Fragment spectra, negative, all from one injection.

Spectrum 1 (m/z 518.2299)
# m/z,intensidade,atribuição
59.014,21,C2H3O2-
61.988,24,
71.913,10,
72.009,28,C2H2NO2-
74.025,239,C2H4NO2-
116.050,140,C8H6N-
117.883,12,
118.066,13,
120.082,15,
122.098,19,C8H12N-
133.098,11,
142.066,27,C10H8N-
147.045,119,C9H7O2-
159.093,65,C10H11N2-
164.072,352,C9H10NO2-
166.087,27,C9H12NO2-
169.811,11,
203.083,411,C11H11N2O2-
313.157,44,C18H21N2O3-
334.658,12,
387.473,12,
518.230,1000,precursor
Call: Likely formula C29H33N3O6 ([M-H]-, ion C29H32N3O6-). Class: Carboxylic acids and derivatives. Confidence 0.94. Energy setting: 27.5.

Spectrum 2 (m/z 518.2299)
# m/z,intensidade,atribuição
59.014,21,C2H3O2-
61.988,24,
71.913,10,
72.009,28,C2H2NO2-
74.025,239,C2H4NO2-
116.050,140,C8H6N-
117.883,12,
118.066,13,
120.082,15,
122.098,19,C8H12N-
133.098,11,
142.066,27,C10H8N-
147.045,119,C9H7O2-
159.093,65,C10H11N2-
164.072,352,C9H10NO2-
166.087,27,C9H12NO2-
169.811,11,
203.083,411,C11H11N2O2-
313.157,44,C18H21N2O3-
334.658,12,
387.473,12,
518.230,1000,precursor
Call: Likely formula C29H33N3O6 ([M-H]-, ion C29H32N3O6-). Class: Carboxylic acids and derivatives. Confidence 0.94. Energy setting: 27.5.

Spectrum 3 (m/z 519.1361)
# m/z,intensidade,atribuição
59.014,128,C2H3O2-
71.014,112,C3H3O2-
73.029,84,C3H5O2-
75.009,187,C2H3O3-
85.029,31,
89.024,35,
96.960,84,
99.009,92,C4H3O3-
101.024,61,C4H5O3-
113.024,93,C5H5O3-
123.009,107,
124.016,408,C6H4O3-•
138.032,211,C7H6O3-•
139.040,964,C7H7O3-
161.046,81,C6H9O5-
183.066,122,C9H11O4-
283.080,20,
343.105,131,C15H19O9-
433.134,110,
475.146,1000,C20H27O13- (loss of CO2)
Call: Likely formula C21H28O15 ([M-H]-, ion C21H27O15-). Class: Organooxygen compounds. Confidence 0.98. Energy setting: 27.5.

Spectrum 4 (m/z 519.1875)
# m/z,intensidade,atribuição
59.014,493,C2H3O2-
71.014,277,C3H3O2-
74.025,21,
85.029,51,C4H5O2-
89.024,382,C3H5O3-
101.024,154,C4H5O3-
113.024,146,C5H5O3-
119.035,138,C4H7O4-
161.046,49,C6H9O5-
179.056,158,C6H11O6-
203.083,23,
268.112,24,
281.081,113,
292.074,24,
293.083,49,C18H13O4-
294.091,46,
296.106,91,
299.020,26,
308.106,60,
309.077,1000,C18H13O5-
315.051,47,C16H11O7-
323.092,56,C19H15O5-
324.101,521,C19H16O5-•
339.124,695,C20H19O5-
357.138,22,
395.190,26,
Call: Likely formula C26H32O11 ([M-H]-, ion C26H31O11-). Confidence 0.98. Energy setting: 27.5.

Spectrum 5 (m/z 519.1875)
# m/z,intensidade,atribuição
59.014,493,C2H3O2-
71.014,277,C3H3O2-
74.025,21,
85.029,51,C4H5O2-
89.024,382,C3H5O3-
101.024,154,C4H5O3-
113.024,146,C5H5O3-
119.035,138,C4H7O4-
161.046,49,C6H9O5-
179.056,158,C6H11O6-
203.083,23,
268.112,24,
281.081,113,
292.074,24,
293.083,49,C18H13O4-
294.091,46,
296.106,91,
299.020,26,
308.106,60,
309.077,1000,C18H13O5-
315.051,47,C16H11O7-
323.092,56,C19H15O5-
324.101,521,C19H16O5-•
339.124,695,C20H19O5-
357.138,22,
395.190,26,
Call: Likely formula C26H32O11 ([M-H]-, ion C26H31O11-). Confidence 0.98. Energy setting: 27.5.

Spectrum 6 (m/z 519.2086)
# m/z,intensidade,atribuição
57.035,998,C3H5O-
59.014,822,C2H3O2-
71.014,27,
99.045,1000,C5H7O2-
101.025,188,C4H5O3-
113.024,32,
125.024,382,C6H5O3-
161.045,20,
331.177,25,
475.219,60,C22H35O11- (loss of CO2)
Call: Composition C23H35O13-; not identified further. Confidence 1.00. Energy setting: 27.5.

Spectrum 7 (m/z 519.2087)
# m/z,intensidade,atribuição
57.035,1000,C3H5O-
59.014,758,C2H3O2-
73.030,21,
89.024,24,
99.045,995,C5H7O2-
101.024,203,C4H5O3-
125.024,432,C6H5O3-
143.035,24,
251.263,20,
373.188,21,
475.220,35,
Call: Composition C23H35O13-; not identified further. Confidence 1.00. Energy setting: 27.5.

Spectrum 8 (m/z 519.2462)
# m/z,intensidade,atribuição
57.035,232,C3H5O-
59.014,264,C2H3O2-
71.014,163,C3H3O2-
73.029,33,
85.029,40,C4H5O2-
89.024,158,C3H5O3-
99.045,109,C5H7O2-
101.024,192,C4H5O3-
113.024,116,C5H5O3-
119.035,60,C4H7O4-
125.025,60,C6H5O3-
195.139,184,C12H19O2-
213.150,73,C12H21O3-
357.192,72,C18H29O7-
375.203,1000,C18H31O8-
417.213,237,C20H33O9-
519.245,240,precursor
Call: Likely formula C24H40O12 ([M-H]-, ion C24H39O12-). Confidence 0.99. Energy setting: 27.5.

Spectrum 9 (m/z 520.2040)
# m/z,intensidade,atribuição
59.014,526,C2H3O2-
61.988,1000,
71.014,77,C3H3O2-
73.030,21,
101.024,68,C4H5O3-
113.024,51,C5H5O3-
161.046,36,
353.196,40,C19H29O6-
371.207,73,C19H31O7-
413.219,491,C21H33O8-
Call: Formula only (level 4): ion C22H34NO13-; adduct uncertain. Energy setting: 27.5.

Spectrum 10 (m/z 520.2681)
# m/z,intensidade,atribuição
61.988,165,
78.959,346,O3P-
152.996,1000,C3H6O5P-
433.236,304,C21H38O7P- (loss of C3H5NO2)
520.269,299,precursor
Call: Composition C24H43NO9P-; not identified further. Class: Glycerophospholipids. Confidence 1.00. Energy setting: 27.5.

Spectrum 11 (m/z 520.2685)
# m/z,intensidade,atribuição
78.959,197,O3P-
96.969,28,
152.996,1000,C3H6O5P-
171.006,37,
433.237,185,C21H38O7P- (loss of C3H5NO2)
520.268,283,precursor
Call: Likely formula C24H44NO9P ([M-H]-, ion C24H43NO9P-). Class: Glycerophospholipids. Confidence 1.00. Energy setting: 27.5.

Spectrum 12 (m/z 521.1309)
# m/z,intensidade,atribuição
59.014,80,C2H3O2-
93.034,43,C6H5O-
119.050,48,C8H7O-
123.045,92,C7H7O2-
125.025,121,C6H5O3-
167.035,1000,C8H7O4-
179.035,106,C9H7O4-
273.077,968,C15H13O5-
477.141,211,
Call: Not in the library, but it fragments like Phloridzin (O=C(CCc1ccc(O)cc1)c1c(O)cc(O)cc1OC1OC(CO)C(O)C(O)C1O) offset by +86.0004 = +C3H2O3. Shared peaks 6, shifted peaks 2. Formula C24H26O13, [M-H]-. The formula is firmer than the structure. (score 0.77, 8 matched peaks). Energy setting: 27.5.

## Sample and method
Source given for the study: Astragalus membranaceus
Instrument: Q Exactive
Data set: Reference metabolome of Astragalus membranaceus, several tissues, redundant spectra removed
